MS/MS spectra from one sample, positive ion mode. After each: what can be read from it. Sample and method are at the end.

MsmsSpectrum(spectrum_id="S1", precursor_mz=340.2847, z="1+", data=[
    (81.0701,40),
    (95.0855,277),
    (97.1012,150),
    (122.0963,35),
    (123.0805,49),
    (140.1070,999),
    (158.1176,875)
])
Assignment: Level 3: related to the [M+H]+ ion of GABA-C12:0, CCCCCCCCCCCC(=O)NCCCC(=O)O, with +C4H6 (+54.0470 Da). That gives C20H37NO3 ([M+H]+). The formula is firmer than the structure. Elutes at 10.6 min.
Peak assignments: 81.0701 C6H9+; 95.0855 C7H11+; 97.1012 C7H13+; 123.0805 C8H11O+; 140.1070 C8H14NO+; 158.1176 C8H16NO2+

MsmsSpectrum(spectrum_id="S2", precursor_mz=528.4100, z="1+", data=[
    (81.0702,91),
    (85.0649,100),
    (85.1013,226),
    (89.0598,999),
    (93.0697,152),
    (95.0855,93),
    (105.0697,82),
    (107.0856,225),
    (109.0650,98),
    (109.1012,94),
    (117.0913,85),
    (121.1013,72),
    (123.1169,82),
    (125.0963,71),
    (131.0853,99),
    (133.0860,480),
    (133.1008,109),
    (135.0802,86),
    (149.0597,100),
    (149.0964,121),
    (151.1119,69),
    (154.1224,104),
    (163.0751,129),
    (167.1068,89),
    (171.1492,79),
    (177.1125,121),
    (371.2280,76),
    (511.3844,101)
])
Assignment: Ion C26H58NO9+, likely [M+NH4]+ of C26H54O9; structure open. Class: Organooxygen compounds. (p = 0.93). Elutes at 10.4 min.
Structure candidates for C26H54O9 [M+NH4]+, most likely first: CCCCCCCCCCOCCOCCOCCOCCOCCOCCOCCOCCO 0.46; CC(C)CCCCCCCOCCOCCOCCOCCOCCOCCOCCOCCO 0.05; something else 0.49
Peak assignments: 81.0702 C6H9+; 85.0649 C5H9O+; 85.1013 C6H13+; 89.0598 C4H9O2+; 93.0697 C7H9+; 95.0855 C7H11+; 105.0697 C8H9+; 107.0856 C8H11+; 109.0650 C7H9O+; 109.1012 C8H13+; 117.0913 C6H13O2+; 121.1013 C9H13+; 123.1169 C9H15+; 125.0963 C8H13O+; 131.0853 C10H11+; 133.0860 C6H13O3+; 133.1008 C10H13+; 135.0802 C9H11O+; 149.0597 C9H9O2+; 149.0964 C10H13O+; 151.1119 C10H15O+; 154.1224 C9H16NO+; 163.0751 C10H11O2+; 167.1068 C10H15O2+; 177.1125 C8H17O4+; 371.2280 C16H35O9+; 511.3844 C26H55O9+

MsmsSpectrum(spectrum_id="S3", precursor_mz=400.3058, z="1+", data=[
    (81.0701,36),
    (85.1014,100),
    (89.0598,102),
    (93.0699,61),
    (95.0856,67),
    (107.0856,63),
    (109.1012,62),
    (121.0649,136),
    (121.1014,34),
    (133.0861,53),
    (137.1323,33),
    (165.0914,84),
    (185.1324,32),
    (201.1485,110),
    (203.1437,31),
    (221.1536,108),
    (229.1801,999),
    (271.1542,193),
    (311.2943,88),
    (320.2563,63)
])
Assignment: Composition C22H42NO5+; not identified further. (p = 0.94). Elutes at 10.6 min.
Peak assignments: 85.1014 C6H13+; 93.0699 C7H9+; 95.0856 C7H11+; 107.0856 C8H11+; 109.1012 C8H13+; 121.0649 C8H9O+; 165.0914 C10H13O2+; 201.1485 C11H21O3+; 229.1801 C13H25O3+; 271.1542 C14H23O5+; 311.2943 C20H39O2+

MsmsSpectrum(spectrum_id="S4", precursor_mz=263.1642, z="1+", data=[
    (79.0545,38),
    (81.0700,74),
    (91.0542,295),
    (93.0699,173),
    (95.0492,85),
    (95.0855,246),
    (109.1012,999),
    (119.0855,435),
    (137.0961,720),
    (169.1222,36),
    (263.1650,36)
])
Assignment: Composition C16H23O3+; not identified further. (p = 1.00). Elutes at 10.5 min.
Peak assignments: 81.0700 C6H9+; 91.0542 C7H7+; 93.0699 C7H9+; 95.0492 C6H7O+; 95.0855 C7H11+; 109.1012 C8H13+; 119.0855 C9H11+; 137.0961 C9H13O+; 263.1650 precursor

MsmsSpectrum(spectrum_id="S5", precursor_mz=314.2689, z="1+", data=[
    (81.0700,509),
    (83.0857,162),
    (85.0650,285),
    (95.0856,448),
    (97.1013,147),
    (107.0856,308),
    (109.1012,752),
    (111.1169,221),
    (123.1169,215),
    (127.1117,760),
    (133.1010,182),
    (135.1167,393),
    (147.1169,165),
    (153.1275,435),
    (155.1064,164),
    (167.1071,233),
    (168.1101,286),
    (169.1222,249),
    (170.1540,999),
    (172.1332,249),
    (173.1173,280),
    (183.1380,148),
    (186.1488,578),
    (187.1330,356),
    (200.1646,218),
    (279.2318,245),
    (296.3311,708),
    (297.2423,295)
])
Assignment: Composition C18H36NO3+; not identified further. (p = 1.00). Elutes at 10.4 min.
Peak assignments: 81.0700 C6H9+; 83.0857 C6H11+; 85.0650 C5H9O+; 95.0856 C7H11+; 97.1013 C7H13+; 107.0856 C8H11+; 109.1012 C8H13+; 111.1169 C8H15+; 123.1169 C9H15+; 127.1117 C8H15O+; 133.1010 C10H13+; 135.1167 C10H15+; 147.1169 C11H15+; 153.1275 C10H17O+; 155.1064 C9H15O2+; 167.1071 C10H15O2+; 169.1222 C10H17O2+; 170.1540 C10H20NO+; 172.1332 C9H18NO2+; 173.1173 C9H17O3+; 183.1380 C11H19O2+; 186.1488 C10H20NO2+; 187.1330 C10H19O3+; 200.1646 C11H22NO2+; 279.2318 C18H31O2+; 297.2423 C18H33O3+

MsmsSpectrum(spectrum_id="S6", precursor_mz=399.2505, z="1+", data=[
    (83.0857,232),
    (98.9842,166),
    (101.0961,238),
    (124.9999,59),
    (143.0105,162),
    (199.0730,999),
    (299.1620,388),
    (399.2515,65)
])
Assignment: [M+H]+, C18H39O7P, CCCCOCCOP(=O)(OCCOCCCC)OCCOCCCC, Tri(butoxyethyl)phosphate [level 2]. Elutes at 10.5 min.
Peak assignments: 83.0857 C6H11+; 98.9842 H4O4P+; 101.0961 C6H13O+ (piece *CCOCCCC); 124.9999 C2H6O4P+; 143.0105 C2H8O5P+; 199.0730 C6H16O5P+; 299.1620 C12H28O6P+ (piece *OP(=O)(OCCOCCCC)OCCOCCCC); 399.2515 precursor

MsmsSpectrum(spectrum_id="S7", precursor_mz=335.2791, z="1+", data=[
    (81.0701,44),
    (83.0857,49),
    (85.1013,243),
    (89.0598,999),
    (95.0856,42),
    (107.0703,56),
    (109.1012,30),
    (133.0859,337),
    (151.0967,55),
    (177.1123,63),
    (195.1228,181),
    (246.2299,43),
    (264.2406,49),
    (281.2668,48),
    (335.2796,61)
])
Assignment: Ion C18H39O5+, likely [M+H]+ of C18H38O5; structure open. Class: Organooxygen compounds. (p = 0.99). Elutes at 10.4 min.
Structure candidates for C18H38O5 [M+H]+, most likely first: 2-[2-[2-(2-decoxyethoxy)ethoxy]ethoxy]ethanol, CCCCCCCCCCOCCOCCOCCOCCO 0.30; 2-[2-[2-[2-(3-methylnonoxy)ethoxy]ethoxy]ethoxy]ethanol, CCCCCCC(C)CCOCCOCCOCCOCCO 0.07; 2-[2-[2-[2-(8-methylnonoxy)ethoxy]ethoxy]ethoxy]ethanol, CC(C)CCCCCCCOCCOCCOCCOCCO 0.06; 2-[2-[2-[2-(7-methylnonoxy)ethoxy]ethoxy]ethoxy]ethanol, CCC(C)CCCCCCOCCOCCOCCOCCO 0.03; something else 0.54
Peak assignments: 81.0701 C6H9+; 83.0857 C6H11+; 85.1013 C6H13+; 95.0856 C7H11+; 107.0703 C4H11O3+; 151.0967 C6H15O4+; 195.1228 C8H19O5+; 335.2796 precursor

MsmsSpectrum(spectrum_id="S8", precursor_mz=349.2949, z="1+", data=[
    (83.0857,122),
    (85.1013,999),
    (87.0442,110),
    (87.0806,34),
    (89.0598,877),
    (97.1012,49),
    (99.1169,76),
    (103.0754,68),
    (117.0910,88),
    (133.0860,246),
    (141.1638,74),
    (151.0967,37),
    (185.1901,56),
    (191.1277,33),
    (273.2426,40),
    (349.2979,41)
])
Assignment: Composition C19H41O5+; not identified further. Class: Organooxygen compounds. (p = 1.00). Elutes at 10.7 min.
Peak assignments: 83.0857 C6H11+; 85.1013 C6H13+; 87.0442 C4H7O2+; 97.1012 C7H13+; 99.1169 C7H15+; 103.0754 C5H11O2+; 117.0910 C6H13O2+; 141.1638 C10H21+; 185.1901 C12H25O+; 349.2979 precursor

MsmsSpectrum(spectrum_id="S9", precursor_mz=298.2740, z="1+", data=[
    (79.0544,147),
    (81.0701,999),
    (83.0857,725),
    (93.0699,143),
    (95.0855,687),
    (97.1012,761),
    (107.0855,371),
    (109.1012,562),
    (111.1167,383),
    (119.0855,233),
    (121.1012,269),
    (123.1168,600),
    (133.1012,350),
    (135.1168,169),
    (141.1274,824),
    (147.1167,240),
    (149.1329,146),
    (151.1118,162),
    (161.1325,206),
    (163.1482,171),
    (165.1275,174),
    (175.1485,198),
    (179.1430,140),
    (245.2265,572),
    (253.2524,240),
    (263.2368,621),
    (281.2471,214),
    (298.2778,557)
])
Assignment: Composition C18H36NO2+; not identified further. (p = 1.00). Elutes at 10.5 min.
Peak assignments: 79.0544 C6H7+; 81.0701 C6H9+; 83.0857 C6H11+; 93.0699 C7H9+; 95.0855 C7H11+; 97.1012 C7H13+; 107.0855 C8H11+; 109.1012 C8H13+; 111.1167 C8H15+; 119.0855 C9H11+; 121.1012 C9H13+; 123.1168 C9H15+; 133.1012 C10H13+; 135.1168 C10H15+; 141.1274 C9H17O+; 147.1167 C11H15+; 149.1329 C11H17+; 151.1118 C10H15O+; 161.1325 C12H17+; 163.1482 C12H19+; 245.2265 C18H29+; 253.2524 C17H33O+; 263.2368 C18H31O+; 281.2471 C18H33O2+; 298.2778 precursor

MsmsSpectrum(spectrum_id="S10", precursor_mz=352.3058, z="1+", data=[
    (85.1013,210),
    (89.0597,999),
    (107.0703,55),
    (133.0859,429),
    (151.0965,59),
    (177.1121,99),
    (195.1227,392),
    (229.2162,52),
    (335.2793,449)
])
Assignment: Ion C18H42NO5+, likely [M+NH4]+ of C18H38O5; structure open. Class: Organooxygen compounds. (p = 0.99). Elutes at 10.5 min.
Structure candidates for C18H38O5 [M+NH4]+, most likely first: 2-[2-[2-(2-decoxyethoxy)ethoxy]ethoxy]ethanol, CCCCCCCCCCOCCOCCOCCOCCO 0.37; 2-[2-[2-[2-(8-methylnonoxy)ethoxy]ethoxy]ethoxy]ethanol, CC(C)CCCCCCCOCCOCCOCCOCCO 0.05; something else 0.58
Peak assignments: 85.1013 C6H13+; 107.0703 C4H11O3+; 151.0965 C6H15O4+; 195.1227 C8H19O5+; 335.2793 C18H39O5+

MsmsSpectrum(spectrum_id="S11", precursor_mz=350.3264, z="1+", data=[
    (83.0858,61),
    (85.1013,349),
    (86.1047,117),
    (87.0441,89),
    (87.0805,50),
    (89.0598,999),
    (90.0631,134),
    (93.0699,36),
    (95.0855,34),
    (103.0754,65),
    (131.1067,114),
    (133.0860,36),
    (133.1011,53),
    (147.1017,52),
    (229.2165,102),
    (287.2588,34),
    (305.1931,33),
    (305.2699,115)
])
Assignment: Ion C19H44NO4+, likely [M+NH4]+ of C19H40O4; structure open. (p = 0.90). Elutes at 10.7 min.
Peak assignments: 83.0858 C6H11+; 85.1013 C6H13+; 87.0441 C4H7O2+; 87.0805 C5H11O+; 103.0754 C5H11O2+; 131.1067 C7H15O2+; 133.1011 C10H13+; 147.1017 C7H15O3+

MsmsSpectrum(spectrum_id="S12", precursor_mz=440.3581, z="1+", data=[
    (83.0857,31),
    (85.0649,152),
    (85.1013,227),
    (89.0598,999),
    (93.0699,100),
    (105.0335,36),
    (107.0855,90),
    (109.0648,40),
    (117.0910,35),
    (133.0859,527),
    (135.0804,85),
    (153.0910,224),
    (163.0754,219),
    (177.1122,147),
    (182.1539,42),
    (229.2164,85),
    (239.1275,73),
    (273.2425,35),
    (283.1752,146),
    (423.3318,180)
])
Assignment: Ion C22H50NO7+, likely [M+NH4]+ of C22H46O7; structure open. Class: Organooxygen compounds. (p = 0.95). Elutes at 10.4 min.
Structure candidates for C22H46O7 [M+NH4]+, most likely first: CCCCCCCCCCOCCOCCOCCOCCOCCOCCO 0.45; CC(C)CCCCCCCOCCOCCOCCOCCOCCOCCO 0.06; something else 0.49
Peak assignments: 85.0649 C5H9O+; 85.1013 C6H13+; 89.0598 C4H9O2+; 93.0699 C7H9+; 107.0855 C8H11+; 109.0648 C7H9O+; 133.0859 C6H13O3+; 135.0804 C9H11O+; 153.0910 C9H13O2+; 163.0754 C10H11O2+; 177.1122 C8H17O4+; 182.1539 C11H20NO+; 229.2164 C14H29O2+; 283.1752 C12H27O7+; 423.3318 C22H47O7+

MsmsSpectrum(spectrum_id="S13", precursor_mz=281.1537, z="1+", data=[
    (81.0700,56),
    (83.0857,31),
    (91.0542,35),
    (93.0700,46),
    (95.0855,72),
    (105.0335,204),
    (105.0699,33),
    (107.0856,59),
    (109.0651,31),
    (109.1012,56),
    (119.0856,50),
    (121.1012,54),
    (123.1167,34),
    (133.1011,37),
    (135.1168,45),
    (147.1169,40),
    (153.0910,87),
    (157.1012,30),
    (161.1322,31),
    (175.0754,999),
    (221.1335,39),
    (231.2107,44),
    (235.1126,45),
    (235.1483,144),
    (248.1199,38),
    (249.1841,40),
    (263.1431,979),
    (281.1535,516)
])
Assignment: Composition C19H21O2+; not identified further. (p = 0.99). Elutes at 10.4 min.
Peak assignments: 81.0700 C6H9+; 93.0700 C7H9+; 95.0855 C7H11+; 105.0335 C7H5O+; 107.0856 C8H11+; 109.1012 C8H13+; 119.0856 C9H11+; 121.1012 C9H13+; 135.1168 C10H15+; 153.0910 C9H13O2+; 175.0754 C11H11O2+; 235.1126 C17H15O+; 235.1483 C18H19+; 263.1431 C19H19O+; 281.1535 precursor

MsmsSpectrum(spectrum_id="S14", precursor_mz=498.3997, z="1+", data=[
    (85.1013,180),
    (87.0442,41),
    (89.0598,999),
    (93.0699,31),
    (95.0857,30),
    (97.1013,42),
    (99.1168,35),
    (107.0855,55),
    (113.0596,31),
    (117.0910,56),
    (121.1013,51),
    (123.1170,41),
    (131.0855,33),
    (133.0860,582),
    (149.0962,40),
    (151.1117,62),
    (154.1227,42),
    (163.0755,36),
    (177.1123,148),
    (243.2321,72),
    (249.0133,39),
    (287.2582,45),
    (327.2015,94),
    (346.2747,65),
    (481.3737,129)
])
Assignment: Ion C25H56NO8+, likely [M+NH4]+ of C25H52O8; structure open. Class: Organooxygen compounds. (p = 0.96). Elutes at 10.7 min.
Structure candidates for C25H52O8 [M+NH4]+, most likely first: CCCCCCCCCCCOCCOCCOCCOCCOCCOCCOCCO 0.53; something else 0.47
Peak assignments: 85.1013 C6H13+; 87.0442 C4H7O2+; 89.0598 C4H9O2+; 97.1013 C7H13+; 107.0855 C8H11+; 117.0910 C6H13O2+; 121.1013 C9H13+; 123.1170 C9H15+; 133.0860 C6H13O3+; 149.0962 C10H13O+; 151.1117 C10H15O+; 154.1227 C9H16NO+; 177.1123 C8H17O4+; 243.2321 C15H31O2+; 327.2015 C14H31O8+; 481.3737 C25H53O8+

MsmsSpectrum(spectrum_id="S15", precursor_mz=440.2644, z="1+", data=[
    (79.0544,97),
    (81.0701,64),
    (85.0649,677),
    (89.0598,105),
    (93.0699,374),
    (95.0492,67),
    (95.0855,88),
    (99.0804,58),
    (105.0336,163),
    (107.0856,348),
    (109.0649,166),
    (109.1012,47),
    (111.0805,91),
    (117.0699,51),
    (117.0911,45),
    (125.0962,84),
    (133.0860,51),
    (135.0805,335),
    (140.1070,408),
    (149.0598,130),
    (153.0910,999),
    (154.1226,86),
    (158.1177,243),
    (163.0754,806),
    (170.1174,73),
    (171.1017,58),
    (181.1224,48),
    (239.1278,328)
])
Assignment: Composition C23H38NO7+; not identified further. (p = 0.97). Elutes at 10.5 min.
Peak assignments: 79.0544 C6H7+; 81.0701 C6H9+; 85.0649 C5H9O+; 89.0598 C4H9O2+; 93.0699 C7H9+; 95.0492 C6H7O+; 95.0855 C7H11+; 99.0804 C6H11O+; 105.0336 C7H5O+; 107.0856 C8H11+; 109.0649 C7H9O+; 109.1012 C8H13+; 111.0805 C7H11O+; 117.0699 C9H9+; 117.0911 C6H13O2+; 125.0962 C8H13O+; 133.0860 C6H13O3+; 135.0805 C9H11O+; 149.0598 C9H9O2+; 153.0910 C9H13O2+; 154.1226 C9H16NO+; 158.1177 C8H16NO2+; 163.0754 C10H11O2+; 170.1174 C9H16NO2+; 171.1017 C9H15O3+; 181.1224 C11H17O2+; 239.1278 C13H19O4+

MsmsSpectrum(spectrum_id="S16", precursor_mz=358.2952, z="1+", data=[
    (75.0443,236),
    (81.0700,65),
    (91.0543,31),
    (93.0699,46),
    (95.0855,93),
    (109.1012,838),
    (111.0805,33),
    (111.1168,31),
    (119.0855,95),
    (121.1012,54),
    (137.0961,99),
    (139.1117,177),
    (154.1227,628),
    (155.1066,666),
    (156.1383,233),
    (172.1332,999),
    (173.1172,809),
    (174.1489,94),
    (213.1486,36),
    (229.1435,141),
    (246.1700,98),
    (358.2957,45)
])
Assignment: Composition C20H40NO4+; not identified further. (p = 0.93). Elutes at 10.6 min.
Peak assignments: 75.0443 C3H7O2+; 81.0700 C6H9+; 93.0699 C7H9+; 95.0855 C7H11+; 109.1012 C8H13+; 119.0855 C9H11+; 121.1012 C9H13+; 137.0961 C9H13O+; 139.1117 C9H15O+; 154.1227 C9H16NO+; 155.1066 C9H15O2+; 156.1383 C9H18NO+; 172.1332 C9H18NO2+; 173.1172 C9H17O3+; 174.1489 C9H20NO2+; 229.1435 C12H21O4+; 246.1700 C12H24NO4+; 358.2957 precursor

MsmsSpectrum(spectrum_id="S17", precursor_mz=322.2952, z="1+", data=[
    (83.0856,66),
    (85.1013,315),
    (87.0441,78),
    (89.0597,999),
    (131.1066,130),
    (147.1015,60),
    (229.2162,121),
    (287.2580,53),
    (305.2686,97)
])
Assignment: Ion C17H40NO4+, likely [M+NH4]+ of C17H36O4; structure open. (p = 0.99). Elutes at 10.7 min.
Structure candidates for C17H36O4 [M+NH4]+, most likely first: CCCCCCCCCCOCCOCCOCC(C)O (in silico) 0.16; something else 0.84
Peak assignments: 83.0856 C6H11+; 85.1013 C6H13+; 87.0441 C4H7O2+; 131.1066 C7H15O2+; 147.1015 C7H15O3+; 229.2162 C14H29O2+; 287.2580 C17H35O3+; 305.2686 C17H37O4+

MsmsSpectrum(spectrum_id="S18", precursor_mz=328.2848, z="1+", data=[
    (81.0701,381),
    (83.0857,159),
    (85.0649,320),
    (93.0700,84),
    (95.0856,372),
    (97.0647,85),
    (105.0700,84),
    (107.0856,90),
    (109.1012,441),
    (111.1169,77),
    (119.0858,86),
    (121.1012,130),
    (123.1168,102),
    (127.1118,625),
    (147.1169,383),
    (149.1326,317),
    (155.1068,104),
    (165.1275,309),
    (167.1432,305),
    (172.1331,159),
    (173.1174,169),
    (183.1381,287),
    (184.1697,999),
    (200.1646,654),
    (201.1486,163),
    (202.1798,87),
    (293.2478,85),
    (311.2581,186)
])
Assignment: Composition C19H38NO3+; not identified further. (p = 1.00). Elutes at 10.6 min.
Peak assignments: 81.0701 C6H9+; 83.0857 C6H11+; 85.0649 C5H9O+; 93.0700 C7H9+; 95.0856 C7H11+; 97.0647 C6H9O+; 105.0700 C8H9+; 107.0856 C8H11+; 109.1012 C8H13+; 111.1169 C8H15+; 119.0858 C9H11+; 121.1012 C9H13+; 123.1168 C9H15+; 127.1118 C8H15O+; 147.1169 C11H15+; 149.1326 C11H17+; 155.1068 C9H15O2+; 165.1275 C11H17O+; 167.1432 C11H19O+; 172.1331 C9H18NO2+; 173.1174 C9H17O3+; 183.1381 C11H19O2+; 184.1697 C11H22NO+; 200.1646 C11H22NO2+; 201.1486 C11H21O3+; 202.1798 C11H24NO2+; 293.2478 C19H33O2+; 311.2581 C19H35O3+

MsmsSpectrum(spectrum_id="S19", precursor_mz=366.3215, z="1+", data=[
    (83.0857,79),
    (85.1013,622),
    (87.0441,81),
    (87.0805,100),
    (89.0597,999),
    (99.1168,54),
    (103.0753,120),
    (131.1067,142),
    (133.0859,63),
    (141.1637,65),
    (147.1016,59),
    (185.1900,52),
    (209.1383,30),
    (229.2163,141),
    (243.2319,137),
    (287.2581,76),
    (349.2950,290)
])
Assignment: Ion C19H44NO5+, likely [M+NH4]+ of C19H40O5; structure open. (p = 0.99). Elutes at 10.7 min.
Peak assignments: 83.0857 C6H11+; 85.1013 C6H13+; 87.0441 C4H7O2+; 87.0805 C5H11O+; 99.1168 C7H15+; 103.0753 C5H11O2+; 131.1067 C7H15O2+; 141.1637 C10H21+; 147.1016 C7H15O3+; 185.1900 C12H25O+; 287.2581 C17H35O3+; 349.2950 C19H41O5+

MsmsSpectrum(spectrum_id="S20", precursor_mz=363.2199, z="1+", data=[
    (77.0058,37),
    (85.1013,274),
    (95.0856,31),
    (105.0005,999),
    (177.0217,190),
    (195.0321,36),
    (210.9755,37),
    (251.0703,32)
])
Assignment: Ion C18H35O5S+, likely [M+H]+ of C18H34O5S; structure open. Class: Carboxylic acids and derivatives. (p = 0.95). Elutes at 10.5 min.
Structure candidates for C18H34O5S [M+H]+, most likely first: CCCCCCCCCCCCOC(=O)CCS(=O)CCC(=O)O (in silico) 0.12; something else 0.88
Peak assignments: 85.1013 C6H13+; 105.0005 C3H5O2S+; 177.0217 C6H9O4S+

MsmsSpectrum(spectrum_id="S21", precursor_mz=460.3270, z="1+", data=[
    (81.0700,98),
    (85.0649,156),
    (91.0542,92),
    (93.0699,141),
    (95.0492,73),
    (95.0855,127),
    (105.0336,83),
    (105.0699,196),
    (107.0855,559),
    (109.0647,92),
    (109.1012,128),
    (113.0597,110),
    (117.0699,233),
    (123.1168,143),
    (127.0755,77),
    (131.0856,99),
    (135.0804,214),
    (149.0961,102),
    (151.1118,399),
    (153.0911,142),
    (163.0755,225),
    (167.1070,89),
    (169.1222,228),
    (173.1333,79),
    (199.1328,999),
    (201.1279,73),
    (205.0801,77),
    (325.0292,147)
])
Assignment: Ion C24H46NO7+, likely [M+NH4]+ of C24H42O7; structure open. (p = 0.92). Elutes at 10.5 min.
Peak assignments: 81.0700 C6H9+; 85.0649 C5H9O+; 91.0542 C7H7+; 93.0699 C7H9+; 95.0492 C6H7O+; 95.0855 C7H11+; 105.0336 C7H5O+; 105.0699 C8H9+; 107.0855 C8H11+; 109.0647 C7H9O+; 109.1012 C8H13+; 113.0597 C6H9O2+; 117.0699 C9H9+; 123.1168 C9H15+; 127.0755 C7H11O2+; 131.0856 C10H11+; 135.0804 C9H11O+; 149.0961 C10H13O+; 151.1118 C10H15O+; 153.0911 C9H13O2+; 163.0755 C10H11O2+; 167.1070 C10H15O2+; 169.1222 C10H17O2+; 173.1333 C13H17+; 199.1328 C11H19O3+; 201.1279 C14H17O+

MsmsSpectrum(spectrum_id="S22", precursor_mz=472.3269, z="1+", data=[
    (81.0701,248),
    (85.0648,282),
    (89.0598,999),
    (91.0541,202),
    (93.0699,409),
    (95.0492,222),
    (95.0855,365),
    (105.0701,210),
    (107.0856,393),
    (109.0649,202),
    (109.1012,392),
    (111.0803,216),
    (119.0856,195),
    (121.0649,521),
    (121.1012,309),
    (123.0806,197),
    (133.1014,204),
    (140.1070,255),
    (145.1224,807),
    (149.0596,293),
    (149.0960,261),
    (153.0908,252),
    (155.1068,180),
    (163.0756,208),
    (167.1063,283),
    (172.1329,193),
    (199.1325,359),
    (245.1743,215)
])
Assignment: Composition C25H46NO7+; not identified further. (p = 0.91). Elutes at 10.5 min.
Peak assignments: 81.0701 C6H9+; 85.0648 C5H9O+; 91.0541 C7H7+; 93.0699 C7H9+; 95.0492 C6H7O+; 95.0855 C7H11+; 105.0701 C8H9+; 107.0856 C8H11+; 109.0649 C7H9O+; 109.1012 C8H13+; 111.0803 C7H11O+; 119.0856 C9H11+; 121.0649 C8H9O+; 121.1012 C9H13+; 123.0806 C8H11O+; 133.1014 C10H13+; 145.1224 C8H17O2+; 149.0596 C9H9O2+; 149.0960 C10H13O+; 153.0908 C9H13O2+; 155.1068 C9H15O2+; 163.0756 C10H11O2+; 167.1063 C10H15O2+; 172.1329 C9H18NO2+; 199.1325 C11H19O3+; 245.1743 C13H25O4+

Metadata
Source given for the study: environmental samples
Acquired on: Q Exactive
Preparation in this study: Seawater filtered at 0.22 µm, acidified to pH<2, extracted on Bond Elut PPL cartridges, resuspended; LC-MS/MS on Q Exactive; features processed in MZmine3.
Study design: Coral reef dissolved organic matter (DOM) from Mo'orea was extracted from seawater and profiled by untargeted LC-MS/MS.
Method: Q Exactive LC-MS/MS, PPL extract
Setting: coral reef, Mo'orea
Material: seawater DOM (PPL extract)
Project: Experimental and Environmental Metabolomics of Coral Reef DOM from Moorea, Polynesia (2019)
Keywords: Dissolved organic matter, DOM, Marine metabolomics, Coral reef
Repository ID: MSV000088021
